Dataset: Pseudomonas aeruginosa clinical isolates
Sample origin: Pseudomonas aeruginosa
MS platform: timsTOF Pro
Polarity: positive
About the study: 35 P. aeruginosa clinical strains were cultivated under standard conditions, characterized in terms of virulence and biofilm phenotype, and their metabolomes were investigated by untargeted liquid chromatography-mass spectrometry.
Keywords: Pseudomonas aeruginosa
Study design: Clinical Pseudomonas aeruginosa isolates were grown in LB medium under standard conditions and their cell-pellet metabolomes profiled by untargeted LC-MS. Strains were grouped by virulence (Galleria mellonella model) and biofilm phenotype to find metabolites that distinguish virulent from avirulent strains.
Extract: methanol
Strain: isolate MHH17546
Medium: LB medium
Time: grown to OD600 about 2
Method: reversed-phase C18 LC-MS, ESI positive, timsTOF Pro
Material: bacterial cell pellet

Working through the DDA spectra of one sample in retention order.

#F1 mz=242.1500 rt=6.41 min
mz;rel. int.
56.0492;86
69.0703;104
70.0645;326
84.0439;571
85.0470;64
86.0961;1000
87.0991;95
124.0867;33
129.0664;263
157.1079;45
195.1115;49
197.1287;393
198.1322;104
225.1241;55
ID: The ion is C11H20N3O3+. (p = 0.99).
Annotated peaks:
  56.0492 C3H6N+
  69.0703 C5H9+
  70.0645 C4H8N+
  84.0439 C4H6NO+
  86.0961 C5H12N+
  129.0664 C5H9N2O2+
  197.1287 C10H17N2O2+ (CH3NO lost)
  225.1241 C11H17N2O3+ (NH3 lost)

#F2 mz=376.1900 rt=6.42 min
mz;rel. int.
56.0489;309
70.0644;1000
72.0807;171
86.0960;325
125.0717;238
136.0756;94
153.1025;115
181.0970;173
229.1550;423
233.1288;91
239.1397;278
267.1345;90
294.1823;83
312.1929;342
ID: Ion C16H30N3O5S+, likely [M+H]+ of C16H29N3O5S; structure open. (p = 0.97).
Structure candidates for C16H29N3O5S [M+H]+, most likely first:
  CCC(C)C(NC(=O)C1CCCN1C(=O)C(N)CCS(C)=O)C(=O)O (in silico) 12%
  CC(C)CC(NC(=O)C1CCCN1C(=O)C(N)CCS(C)=O)C(=O)O (in silico) 6%
  something else 82%
Annotated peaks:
  56.0489 C3H6N+
  70.0644 C4H8N+
  72.0807 C4H10N+
  86.0960 C5H12N+
  125.0717 C6H9N2O+
  136.0756 C8H10NO+
  153.1025 C8H13N2O+
  181.0970 C9H13N2O2+
  229.1550 C11H21N2O3+
  233.1288 C13H17N2O2+
  239.1397 C12H19N2O3+
  267.1345 C13H19N2O4+
  294.1823 C15H24N3O3+ (CH6O2S lost)
  312.1929 C15H26N3O4+ (CH4OS lost)

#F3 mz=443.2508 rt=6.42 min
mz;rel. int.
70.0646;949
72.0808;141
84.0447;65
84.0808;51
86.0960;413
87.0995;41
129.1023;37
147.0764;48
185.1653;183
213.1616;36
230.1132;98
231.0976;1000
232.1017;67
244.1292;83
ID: Ion C20H35N4O7+, likely [M+H]+ of C20H34N4O7; structure open. (p = 1.00).
Annotated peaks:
  70.0646 C4H8N+
  72.0808 C4H10N+
  84.0447 C4H6NO+
  84.0808 C5H10N+
  86.0960 C5H12N+
  147.0764 C5H11N2O3+
  185.1653 C10H21N2O+
  230.1132 C9H16N3O4+
  231.0976 C9H15N2O5+
  244.1292 C10H18N3O4+

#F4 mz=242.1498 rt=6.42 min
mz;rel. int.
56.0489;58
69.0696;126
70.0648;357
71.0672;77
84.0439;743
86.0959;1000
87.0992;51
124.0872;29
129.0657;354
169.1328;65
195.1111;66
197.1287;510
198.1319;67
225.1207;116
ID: The ion is C11H20N3O3+. (p = 0.99).
Annotated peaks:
  56.0489 C3H6N+
  69.0696 C5H9+
  70.0648 C4H8N+
  84.0439 C4H6NO+
  86.0959 C5H12N+
  129.0657 C5H9N2O2+
  169.1328 C9H17N2O+ (C2H3NO2 lost)
  197.1287 C10H17N2O2+ (CH3NO lost)

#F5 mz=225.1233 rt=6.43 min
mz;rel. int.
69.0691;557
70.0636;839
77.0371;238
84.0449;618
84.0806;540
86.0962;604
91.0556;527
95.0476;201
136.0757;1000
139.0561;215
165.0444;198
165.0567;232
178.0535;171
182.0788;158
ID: The ion is C11H17N2O3+. (p = 0.94).
Annotated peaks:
  69.0691 C5H9+
  84.0449 C4H6NO+
  84.0806 C5H10N+
  86.0962 C5H12N+
  136.0757 C8H10NO+ (C3H7NO2 lost)

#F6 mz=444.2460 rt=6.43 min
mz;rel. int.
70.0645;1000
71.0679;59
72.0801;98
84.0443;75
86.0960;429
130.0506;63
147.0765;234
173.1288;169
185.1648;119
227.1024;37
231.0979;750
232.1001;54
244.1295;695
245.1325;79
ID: Ion C19H34N5O7+, likely [M+H]+ of C19H33N5O7; structure open. (p = 0.96).
Annotated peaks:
  70.0645 C4H8N+
  72.0801 C4H10N+
  84.0443 C4H6NO+
  86.0960 C5H12N+
  130.0506 C5H8NO3+
  147.0765 C5H11N2O3+
  173.1288 C8H17N2O2+
  185.1648 C10H21N2O+
  231.0979 C9H15N2O5+
  244.1295 C10H18N3O4+

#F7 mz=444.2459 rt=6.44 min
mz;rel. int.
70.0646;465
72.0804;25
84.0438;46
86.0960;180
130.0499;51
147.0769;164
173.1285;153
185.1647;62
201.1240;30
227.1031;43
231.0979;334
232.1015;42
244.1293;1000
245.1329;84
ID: Ion C19H34N5O7+, likely [M+H]+ of C19H33N5O7; structure open. (p = 0.94).
Annotated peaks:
  70.0646 C4H8N+
  84.0438 C4H6NO+
  86.0960 C5H12N+
  130.0499 C5H8NO3+
  147.0769 C5H11N2O3+
  173.1285 C8H17N2O2+
  185.1647 C10H21N2O+
  227.1031 C10H15N2O4+
  231.0979 C9H15N2O5+
  244.1293 C10H18N3O4+

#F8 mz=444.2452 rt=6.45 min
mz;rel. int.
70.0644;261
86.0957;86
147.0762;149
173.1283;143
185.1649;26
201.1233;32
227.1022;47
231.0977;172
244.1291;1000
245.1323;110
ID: Ion C19H34N5O7+, likely [M+H]+ of C19H33N5O7; structure open. (p = 0.98).
Annotated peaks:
  70.0644 C4H8N+
  86.0957 C5H12N+
  147.0762 C5H11N2O3+
  173.1283 C8H17N2O2+
  227.1022 C10H15N2O4+
  231.0977 C9H15N2O5+
  244.1291 C10H18N3O4+

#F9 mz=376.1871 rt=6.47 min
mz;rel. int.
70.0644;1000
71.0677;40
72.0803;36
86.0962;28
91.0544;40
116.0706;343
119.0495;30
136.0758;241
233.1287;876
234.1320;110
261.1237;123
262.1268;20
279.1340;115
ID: Ion C19H26N3O5+, likely [M+H]+ of C19H25N3O5; structure open. (p = 0.99).
Structure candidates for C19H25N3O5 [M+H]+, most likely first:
  Pro-Tyr-Pro, O=C(NC(Cc1ccc(O)cc1)C(=O)N1CCCC1C(=O)O)C1CCCN1 46%
  Tyr-Pro-Pro, NC(Cc1ccc(O)cc1)C(=O)N1CCCC1C(=O)N1CCCC1C(=O)O 6%
  something else 48%
Annotated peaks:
  70.0644 C4H8N+
  91.0544 C7H7+
  116.0706 C5H10NO2+
  136.0758 C8H10NO+
  233.1287 C13H17N2O2+
  261.1237 C14H17N2O3+
  279.1340 C14H19N2O4+ (C5H7NO lost)

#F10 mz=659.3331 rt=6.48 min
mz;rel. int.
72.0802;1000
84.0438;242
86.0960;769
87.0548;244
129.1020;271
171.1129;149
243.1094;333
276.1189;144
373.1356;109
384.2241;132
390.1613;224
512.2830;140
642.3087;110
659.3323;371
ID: Ion C27H47N8O11+, likely [M+H]+ of C27H46N8O11; structure open. (p = 0.95).
Annotated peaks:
  72.0802 C4H10N+
  84.0438 C4H6NO+
  86.0960 C5H12N+
  87.0548 C3H7N2O+
  129.1020 C6H13N2O+
  171.1129 C8H15N2O2+
  276.1189 C10H18N3O6+
  373.1356 C14H21N4O8+
  390.1613 C14H24N5O8+
  642.3087 C27H44N7O11+ (NH3 lost)
  659.3323 precursor

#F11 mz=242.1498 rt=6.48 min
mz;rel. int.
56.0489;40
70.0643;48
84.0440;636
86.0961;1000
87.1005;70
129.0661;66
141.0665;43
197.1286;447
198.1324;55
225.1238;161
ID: The ion is C11H20N3O3+. Class: Carboxylic acids and derivatives. (p = 0.99).
Annotated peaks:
  70.0643 C4H8N+
  84.0440 C4H6NO+
  86.0961 C5H12N+
  129.0661 C5H9N2O2+
  141.0665 C6H9N2O2+
  197.1286 C10H17N2O2+ (CH3NO lost)
  225.1238 C11H17N2O3+ (NH3 lost)

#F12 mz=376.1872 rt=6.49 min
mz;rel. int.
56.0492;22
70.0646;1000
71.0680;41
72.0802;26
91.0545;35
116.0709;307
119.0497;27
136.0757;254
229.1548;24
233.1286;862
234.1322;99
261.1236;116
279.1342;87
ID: Ion C19H26N3O5+, likely [M+H]+ of C19H25N3O5; structure open. (p = 0.99).
Structure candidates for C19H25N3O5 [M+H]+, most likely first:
  Pro-Tyr-Pro, O=C(NC(Cc1ccc(O)cc1)C(=O)N1CCCC1C(=O)O)C1CCCN1 46%
  Tyr-Pro-Pro, NC(Cc1ccc(O)cc1)C(=O)N1CCCC1C(=O)N1CCCC1C(=O)O 6%
  something else 48%
Annotated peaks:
  70.0646 C4H8N+
  116.0709 C5H10NO2+
  136.0757 C8H10NO+
  233.1286 C13H17N2O2+
  261.1236 C14H17N2O3+
  279.1342 C14H19N2O4+ (C5H7NO lost)

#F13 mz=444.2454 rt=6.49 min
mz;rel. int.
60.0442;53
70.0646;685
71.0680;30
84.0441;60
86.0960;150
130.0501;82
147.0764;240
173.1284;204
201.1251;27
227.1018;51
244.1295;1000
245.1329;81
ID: Ion C19H34N5O7+, likely [M+H]+ of C19H33N5O7; structure open. (p = 0.99).
Annotated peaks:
  60.0442 C2H6NO+
  70.0646 C4H8N+
  84.0441 C4H6NO+
  86.0960 C5H12N+
  130.0501 C5H8NO3+
  147.0764 C5H11N2O3+
  173.1284 C8H17N2O2+
  227.1018 C10H15N2O4+
  244.1295 C10H18N3O4+

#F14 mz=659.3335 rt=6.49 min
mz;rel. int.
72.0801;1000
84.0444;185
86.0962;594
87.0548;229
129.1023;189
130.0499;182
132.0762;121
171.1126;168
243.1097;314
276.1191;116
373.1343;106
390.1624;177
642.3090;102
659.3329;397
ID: Ion C27H47N8O11+, likely [M+H]+ of C27H46N8O11; structure open. Class: Polypeptides. (p = 0.95).
Annotated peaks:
  72.0801 C4H10N+
  84.0444 C4H6NO+
  86.0962 C5H12N+
  87.0548 C3H7N2O+
  129.1023 C6H13N2O+
  130.0499 C5H8NO3+
  132.0762 C4H10N3O2+
  171.1126 C8H15N2O2+
  276.1191 C10H18N3O6+
  390.1624 C14H24N5O8+
  642.3090 C27H44N7O11+ (NH3 lost)
  659.3329 precursor

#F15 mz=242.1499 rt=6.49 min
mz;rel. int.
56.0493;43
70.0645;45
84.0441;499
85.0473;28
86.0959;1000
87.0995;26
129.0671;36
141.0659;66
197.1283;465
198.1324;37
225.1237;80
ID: The ion is C11H20N3O3+. (p = 0.99).
Annotated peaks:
  56.0493 C3H6N+
  70.0645 C4H8N+
  84.0441 C4H6NO+
  86.0959 C5H12N+
  141.0659 C6H9N2O2+
  197.1283 C10H17N2O2+ (CH3NO lost)
  225.1237 C11H17N2O3+ (NH3 lost)

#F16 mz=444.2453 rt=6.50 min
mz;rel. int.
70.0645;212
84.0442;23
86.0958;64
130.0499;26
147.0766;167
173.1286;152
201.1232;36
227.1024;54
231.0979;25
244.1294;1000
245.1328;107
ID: Ion C19H34N5O7+, likely [M+H]+ of C19H33N5O7; structure open. (p = 0.97).
Structure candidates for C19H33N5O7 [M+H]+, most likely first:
  CCC(C)C(NC(=O)C(N)CO)C(=O)N1CCCC1C(=O)NC(CCC(N)=O)C(=O)O (in silico) 13%
  CC(C)CC(NC(=O)C(N)CO)C(=O)N1CCCC1C(=O)NC(CCC(N)=O)C(=O)O (in silico) 6%
  something else 81%
Annotated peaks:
  70.0645 C4H8N+
  86.0958 C5H12N+
  147.0766 C5H11N2O3+
  173.1286 C8H17N2O2+
  227.1024 C10H15N2O4+
  244.1294 C10H18N3O4+

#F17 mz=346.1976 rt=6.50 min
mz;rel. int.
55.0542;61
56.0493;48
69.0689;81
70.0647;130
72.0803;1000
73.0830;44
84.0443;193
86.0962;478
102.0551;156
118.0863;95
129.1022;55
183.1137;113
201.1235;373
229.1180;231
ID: Ion C15H28N3O6+, likely [M+H]+ of C15H27N3O6; structure open. (p = 0.96).
Annotated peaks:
  55.0542 C4H7+
  56.0493 C3H6N+
  69.0689 C5H9+
  70.0647 C4H8N+
  72.0803 C4H10N+
  84.0443 C4H6NO+
  86.0962 C5H12N+
  102.0551 C4H8NO2+
  118.0863 C5H12NO2+
  129.1022 C6H13N2O+
  183.1137 C9H15N2O2+
  201.1235 C9H17N2O3+
  229.1180 C10H17N2O4+

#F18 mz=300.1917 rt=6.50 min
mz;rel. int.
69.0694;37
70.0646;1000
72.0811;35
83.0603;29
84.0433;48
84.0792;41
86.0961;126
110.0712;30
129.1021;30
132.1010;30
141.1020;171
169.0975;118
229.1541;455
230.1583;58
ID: Level 3: related to the [M+H]+ ion of diprotin A, CCC(C)C(N)C(=O)N1CCCC1C(=O)NC(C(=O)O)C(C)CC, with -C3H6 (-42.0470 Da). Formula C14H25N3O4, [M+H]+. Treat the relationship as a lead only.
Annotated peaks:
  70.0646 C4H8N+
  72.0811 C4H10N+
  86.0961 C5H12N+
  129.1021 C6H13N2O+
  132.1010 C6H14NO2+
  141.1020 C7H13N2O+
  169.0975 C8H13N2O2+
  229.1541 C11H21N2O3+ (C3H5NO lost)

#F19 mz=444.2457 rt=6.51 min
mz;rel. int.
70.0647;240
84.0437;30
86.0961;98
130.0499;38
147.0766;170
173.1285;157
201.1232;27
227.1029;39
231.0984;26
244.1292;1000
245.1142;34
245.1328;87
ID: Ion C19H34N5O7+, likely [M+H]+ of C19H33N5O7; structure open. (p = 0.95).
Annotated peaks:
  70.0647 C4H8N+
  86.0961 C5H12N+
  147.0766 C5H11N2O3+
  173.1285 C8H17N2O2+
  244.1292 C10H18N3O4+

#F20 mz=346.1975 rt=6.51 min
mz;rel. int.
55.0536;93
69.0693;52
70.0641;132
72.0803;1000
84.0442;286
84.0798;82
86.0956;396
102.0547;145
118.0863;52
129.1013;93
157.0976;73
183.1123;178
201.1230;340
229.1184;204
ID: Ion C15H28N3O6+, likely [M+H]+ of C15H27N3O6; structure open. (p = 0.96).
Annotated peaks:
  55.0536 C4H7+
  69.0693 C5H9+
  72.0803 C4H10N+
  84.0442 C4H6NO+
  84.0798 C5H10N+
  86.0956 C5H12N+
  102.0547 C4H8NO2+
  118.0863 C5H12NO2+
  129.1013 C6H13N2O+
  157.0976 C7H13N2O2+
  183.1123 C9H15N2O2+
  201.1230 C9H17N2O3+
  229.1184 C10H17N2O4+

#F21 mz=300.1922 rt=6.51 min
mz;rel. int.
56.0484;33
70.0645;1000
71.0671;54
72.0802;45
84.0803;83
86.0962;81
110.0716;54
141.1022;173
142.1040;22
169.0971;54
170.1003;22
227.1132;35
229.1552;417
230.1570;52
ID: Ion C14H26N3O4+, likely [M+H]+ of C14H25N3O4; structure open. (p = 0.97).
Structure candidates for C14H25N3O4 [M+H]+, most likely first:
  Ala-Pro-Ile, CCC(C)C(NC(=O)C1CCCN1C(=O)C(C)N)C(=O)O 48%
  Ala-Pro-Leu, CC(C)CC(NC(=O)C1CCCN1C(=O)C(C)N)C(=O)O 12%
  something else 40%
Annotated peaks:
  70.0645 C4H8N+
  72.0802 C4H10N+
  84.0803 C5H10N+
  86.0962 C5H12N+
  110.0716 C5H8N3+
  141.1022 C7H13N2O+
  169.0971 C8H13N2O2+
  229.1552 C11H21N2O3+ (C3H5NO lost)

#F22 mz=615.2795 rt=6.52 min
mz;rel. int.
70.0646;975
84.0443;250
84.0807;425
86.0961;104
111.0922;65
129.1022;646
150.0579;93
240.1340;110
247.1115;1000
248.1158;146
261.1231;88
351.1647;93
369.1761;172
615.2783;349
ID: Ion C26H43N6O9S+, likely [M+H]+ of C26H42N6O9S; structure open. (p = 0.93).
Structure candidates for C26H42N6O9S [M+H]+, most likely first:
  CSCCC(NC(=O)C1CCCN1C(=O)C(CCC(=O)O)NC(=O)C(CCCCN)NC(=O)C1CCC(=O)N1)C(=O)O (in silico) 21%
  something else 79%
Annotated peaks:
  70.0646 C4H8N+
  84.0443 C4H6NO+
  84.0807 C5H10N+
  86.0961 C5H12N+
  111.0922 C6H11N2+
  129.1022 C6H13N2O+
  150.0579 C5H12NO2S+
  240.1340 C11H18N3O3+
  261.1231 C14H17N2O3+
  351.1647 C15H27O9+
  369.1761 C16H25N4O6+
  615.2783 precursor

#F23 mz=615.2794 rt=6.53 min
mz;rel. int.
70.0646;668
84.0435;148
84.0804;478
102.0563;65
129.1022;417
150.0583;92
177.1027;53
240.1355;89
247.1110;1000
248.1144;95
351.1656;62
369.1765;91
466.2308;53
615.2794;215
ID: Ion C26H43N6O9S+, likely [M+H]+ of C26H42N6O9S; structure open. (p = 0.94).
Structure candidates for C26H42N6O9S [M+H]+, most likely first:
  CSCCC(NC(=O)C1CCCN1C(=O)C(CCC(=O)O)NC(=O)C(CCCCN)NC(=O)C1CCC(=O)N1)C(=O)O (in silico) 21%
  something else 79%
Annotated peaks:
  70.0646 C4H8N+
  84.0435 C4H6NO+
  84.0804 C5H10N+
  129.1022 C6H13N2O+
  150.0583 C5H12NO2S+
  177.1027 C10H13N2O+
  369.1765 C16H25N4O6+
  466.2308 C21H32N5O7+
  615.2794 precursor

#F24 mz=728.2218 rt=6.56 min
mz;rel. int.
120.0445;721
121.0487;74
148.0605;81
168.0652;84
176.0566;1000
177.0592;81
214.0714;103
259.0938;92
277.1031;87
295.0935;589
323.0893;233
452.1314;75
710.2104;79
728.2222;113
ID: Level 4: C40H28F3N7O4 | [M+H]+.
Annotated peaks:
  120.0445 C7H6NO+
  148.0605 C5H10NO4+
  168.0652 C8H10NO3+
  176.0566 C7H6N5O+
  214.0714 C10H9F3N2+•
  710.2104 C40H27F3N7O3+ (H2O lost)
  728.2222 precursor

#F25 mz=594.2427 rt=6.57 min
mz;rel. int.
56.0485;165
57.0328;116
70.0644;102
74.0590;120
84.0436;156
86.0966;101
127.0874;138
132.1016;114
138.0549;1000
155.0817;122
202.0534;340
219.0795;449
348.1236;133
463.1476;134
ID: Ion C23H40N5O11S+, likely [M+H]+ of C23H39N5O11S; structure open. (p = 0.91).
Annotated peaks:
  57.0328 C3H5O+
  70.0644 C4H8N+
  84.0436 C4H6NO+
  86.0966 C5H12N+
  127.0874 C6H11N2O+
  132.1016 C6H14NO2+
  138.0549 C7H8NO2+
  155.0817 C7H11N2O2+
  202.0534 C8H12NO3S+
  463.1476 C17H27N4O9S+

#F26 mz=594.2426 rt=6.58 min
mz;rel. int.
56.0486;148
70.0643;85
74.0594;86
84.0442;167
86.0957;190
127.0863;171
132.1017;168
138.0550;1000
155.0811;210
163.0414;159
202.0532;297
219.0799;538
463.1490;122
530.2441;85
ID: Ion C23H40N5O11S+, likely [M+H]+ of C23H39N5O11S; structure open. (p = 0.92).
Annotated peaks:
  56.0486 C3H6N+
  70.0643 C4H8N+
  74.0594 C3H8NO+
  84.0442 C4H6NO+
  86.0957 C5H12N+
  127.0863 C6H11N2O+
  132.1017 C6H14NO2+
  138.0550 C7H8NO2+
  155.0811 C7H11N2O2+
  202.0532 C8H12NO3S+
  463.1490 C17H27N4O9S+
  530.2441 C22H36N5O10+ (CH4OS lost)

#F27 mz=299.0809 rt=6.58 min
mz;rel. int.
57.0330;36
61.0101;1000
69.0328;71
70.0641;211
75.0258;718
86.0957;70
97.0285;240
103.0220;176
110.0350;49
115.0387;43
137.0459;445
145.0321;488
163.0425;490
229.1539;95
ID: C11H14N4O4S, seen as [M+H]+. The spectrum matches 5'-Methylthioinosine, CSCC1OC(n2cnc3c(=O)nc[nH]c32)C(O)C1O (MSI level 2).
Annotated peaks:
  57.0330 C3H5O+
  61.0101 C2H5S+
  69.0328 C4H5O+
  75.0258 C3H7S+
  97.0285 C5H5O2+
  103.0220 C4H7OS+
  110.0350 C4H4N3O+
  115.0387 C5H7O3+
  137.0459 C5H5N4O+
  145.0321 C6H9O2S+
  163.0425 C6H11O3S+

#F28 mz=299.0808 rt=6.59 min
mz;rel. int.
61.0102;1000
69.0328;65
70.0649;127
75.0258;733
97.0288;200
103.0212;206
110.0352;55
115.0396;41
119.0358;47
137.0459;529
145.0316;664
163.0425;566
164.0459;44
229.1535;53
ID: [M+H]+ of 5'-Methylthioinosine (C11H14N4O4S); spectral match. CSCC1OC(n2cnc3c(=O)nc[nH]c32)C(O)C1O.
Annotated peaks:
  61.0102 C2H5S+
  69.0328 C4H5O+
  75.0258 C3H7S+
  97.0288 C5H5O2+
  103.0212 C4H7OS+
  110.0352 C4H4N3O+
  115.0396 C5H7O3+
  119.0358 C5H3N4+
  137.0459 C5H5N4O+
  145.0316 C6H9O2S+
  163.0425 C6H11O3S+

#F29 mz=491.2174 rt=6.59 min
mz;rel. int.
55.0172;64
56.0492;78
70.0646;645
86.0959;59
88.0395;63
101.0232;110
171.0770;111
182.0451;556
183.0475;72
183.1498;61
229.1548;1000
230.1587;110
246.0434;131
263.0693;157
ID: The ion is C20H35N4O8S+. Class: Polypeptides. (p = 1.00).
Annotated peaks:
  55.0172 C3H3O+
  56.0492 C3H6N+
  70.0646 C4H8N+
  86.0959 C5H12N+
  88.0395 C3H6NO2+
  101.0232 C4H5O3+
  171.0770 C7H11N2O3+
  182.0451 C8H8NO4+
  183.1498 C10H19N2O+
  229.1548 C11H21N2O3+
  246.0434 C9H12NO5S+

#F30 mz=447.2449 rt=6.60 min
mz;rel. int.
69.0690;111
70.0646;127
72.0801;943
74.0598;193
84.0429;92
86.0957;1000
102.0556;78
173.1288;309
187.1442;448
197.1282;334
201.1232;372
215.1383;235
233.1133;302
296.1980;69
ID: Ion C19H35N4O8+, likely [M+H]+ of C19H34N4O8; structure open. (p = 0.95).
Structure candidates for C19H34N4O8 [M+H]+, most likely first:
  CCC(C)C(N)C(=O)NC(C(=O)NC(C(=O)NC(CC(=O)O)C(=O)O)C(C)C)C(C)O (in silico) 14%
  something else 86%
Annotated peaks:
  69.0690 C5H9+
  70.0646 C4H8N+
  72.0801 C4H10N+
  74.0598 C3H8NO+
  86.0957 C5H12N+
  102.0556 C4H8NO2+
  173.1288 C8H17N2O2+
  187.1442 C9H19N2O2+
  197.1282 C10H17N2O2+
  201.1232 C9H17N2O3+
  215.1383 C10H19N2O3+
  233.1133 C9H17N2O5+
